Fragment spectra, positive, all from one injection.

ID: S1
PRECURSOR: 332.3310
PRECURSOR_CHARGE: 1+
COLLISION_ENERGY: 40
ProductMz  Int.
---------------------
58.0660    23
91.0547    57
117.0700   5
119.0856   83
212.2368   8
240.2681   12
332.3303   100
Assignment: Best ion formula, uncertain: C23H42N+. tR 1114 s.
Peak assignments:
- 332.3303 C23H42N+ (precursor)
- 240.2681 C16H34N+ (loss of C7H8)
- 212.2368 C14H30N+
- 119.0856 C9H11+
- 117.0700 C9H9+
- 91.0547 C7H7+
- 58.0660 C3H8N+
Chance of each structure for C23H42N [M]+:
- dodecyl-[(4-ethylphenyl)methyl]-dimethylazanium, CCCCCCCCCCCC[N+](C)(C)Cc1ccc(CC)cc1 (27%)
- Benzyl-dimethyl-tetradecylammonium, CCCCCCCCCCCCCC[N+](C)(C)Cc1ccccc1 (8%)
- dodecyl-dimethyl-(1-phenylpropan-2-yl)azanium, CCCCCCCCCCCC[N+](C)(C)C(C)Cc1ccccc1 (6%)
- none of these (59%)

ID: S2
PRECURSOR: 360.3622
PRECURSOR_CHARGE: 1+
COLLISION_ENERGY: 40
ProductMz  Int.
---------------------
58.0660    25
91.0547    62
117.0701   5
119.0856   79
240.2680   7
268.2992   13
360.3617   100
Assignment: Likely formula C25H46N ([M]+, ion C25H46N+). Class: Benzene and substituted derivatives. tR 1110 s.
Peak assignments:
- 360.3617 C25H46N+ (precursor)
- 268.2992 C18H38N+ (loss of C7H8)
- 240.2680 C16H34N+
- 119.0856 C9H11+
- 117.0701 C9H9+
- 91.0547 C7H7+
- 58.0660 C3H8N+
Chance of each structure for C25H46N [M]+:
- (4-ethylphenyl)methyl-dimethyl-tetradecylazanium, CCCCCCCCCCCCCC[N+](C)(C)Cc1ccc(CC)cc1 (49%)
- Cetalkonium, CCCCCCCCCCCCCCCC[N+](C)(C)Cc1ccccc1 (13%)
- none of these (38%)

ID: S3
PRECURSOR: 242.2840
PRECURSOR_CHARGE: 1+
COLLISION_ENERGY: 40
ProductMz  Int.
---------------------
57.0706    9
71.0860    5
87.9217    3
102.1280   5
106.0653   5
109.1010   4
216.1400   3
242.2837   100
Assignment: Composition C16H36N+; not identified further. tR 1113 s.
Peak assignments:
- 242.2837 C16H36N+ (precursor)
- 102.1280 C6H16N+
- 71.0860 C5H11+
- 57.0706 C4H9+

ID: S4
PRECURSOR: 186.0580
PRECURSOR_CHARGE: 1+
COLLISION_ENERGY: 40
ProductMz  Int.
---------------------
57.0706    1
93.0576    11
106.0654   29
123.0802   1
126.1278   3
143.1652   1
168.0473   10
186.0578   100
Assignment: Likely formula C8H11NO2S ([M+H]+, ion C8H12NO2S+). tR 1108 s.
Peak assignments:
- 186.0578 C8H12NO2S+ (precursor)
- 168.0473 C8H10NOS+ (loss of H2O)
- 123.0802 C8H11O+ (loss of HNOS)
- 106.0654 C7H8N+ (loss of CH4O2S)
- 93.0576 C6H7N+•
- 57.0706 C4H9+

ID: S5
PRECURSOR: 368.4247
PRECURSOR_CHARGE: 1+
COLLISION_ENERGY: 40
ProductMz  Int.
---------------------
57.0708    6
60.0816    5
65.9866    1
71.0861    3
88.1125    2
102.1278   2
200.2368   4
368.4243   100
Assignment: Composition C25H54N+; not identified further. Class: Organonitrogen compounds. tR 1111 s.
Peak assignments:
- 368.4243 C25H54N+ (precursor)
- 200.2368 C13H30N+
- 102.1278 C6H16N+
- 88.1125 C5H14N+
- 71.0861 C5H11+
- 60.0816 C3H10N+
- 57.0708 C4H9+

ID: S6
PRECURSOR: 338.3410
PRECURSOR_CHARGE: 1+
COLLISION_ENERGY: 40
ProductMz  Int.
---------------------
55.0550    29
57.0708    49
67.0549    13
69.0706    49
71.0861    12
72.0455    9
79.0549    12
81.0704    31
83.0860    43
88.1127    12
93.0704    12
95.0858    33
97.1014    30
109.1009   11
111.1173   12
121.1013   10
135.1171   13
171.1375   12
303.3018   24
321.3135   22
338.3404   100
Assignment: Level 3: C22H43NO | [M+H]+ | FA 22:1 amide or isomer. tR 1105 s.
Peak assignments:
- 338.3404 C22H44NO+ (precursor)
- 135.1171 C10H15+
- 121.1013 C9H13+
- 111.1173 C8H15+
- 109.1009 C8H13+
- 97.1014 C7H13+
- 95.0858 C7H11+
- 93.0704 C7H9+
- 83.0860 C6H11+
- 81.0704 C6H9+
- 71.0861 C5H11+
- 69.0706 C5H9+
- 67.0549 C5H7+
- 57.0708 C4H9+
- 55.0550 C4H7+

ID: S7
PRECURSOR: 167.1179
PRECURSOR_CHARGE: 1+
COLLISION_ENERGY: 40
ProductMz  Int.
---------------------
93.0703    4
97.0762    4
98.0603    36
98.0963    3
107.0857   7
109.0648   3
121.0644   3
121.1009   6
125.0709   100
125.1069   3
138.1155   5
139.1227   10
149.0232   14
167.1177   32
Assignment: Composition C9H15N2O+; not identified further. tR 1105 s.
Peak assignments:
- 167.1177 C9H15N2O+ (precursor)
- 139.1227 C8H15N2+ (loss of CO)
- 125.0709 C6H9N2O+ (loss of C3H6)
- 107.0857 C8H11+ (loss of CH4N2O)
- 98.0603 C5H8NO+ (loss of C4H7N)
- 97.0762 C5H9N2+ (loss of C4H6O)

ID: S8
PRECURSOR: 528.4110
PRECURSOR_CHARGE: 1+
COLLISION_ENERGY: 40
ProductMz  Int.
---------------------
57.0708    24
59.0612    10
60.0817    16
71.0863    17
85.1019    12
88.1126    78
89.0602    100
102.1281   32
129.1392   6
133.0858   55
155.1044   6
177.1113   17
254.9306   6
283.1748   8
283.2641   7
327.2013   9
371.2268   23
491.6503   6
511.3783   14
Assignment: Composition C26H58NO9+; not identified further. Class: Organooxygen compounds. tR 1115 s.
Peak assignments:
- 371.2268 C16H35O9+
- 327.2013 C14H31O8+
- 283.2641 C18H35O2+
- 283.1748 C12H27O7+
- 133.0858 C6H13O3+
- 89.0602 C4H9O2+
- 85.1019 C6H13+
- 71.0863 C5H11+
- 57.0708 C4H9+

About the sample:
Species: Mus musculus
Acquired on: Thermo Q Exactive Plus Orbitrap
Study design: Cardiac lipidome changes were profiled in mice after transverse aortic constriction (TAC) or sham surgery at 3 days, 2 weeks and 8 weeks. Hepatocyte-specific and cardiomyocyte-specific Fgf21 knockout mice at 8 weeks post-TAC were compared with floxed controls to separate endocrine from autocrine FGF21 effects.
Treatment: transverse aortic constriction
Time: 2 weeks post-surgery
Genotype: Fgf21 floxed control (wild type)
Material: heart
Method: positive ion mode, reversed phase C18
Title: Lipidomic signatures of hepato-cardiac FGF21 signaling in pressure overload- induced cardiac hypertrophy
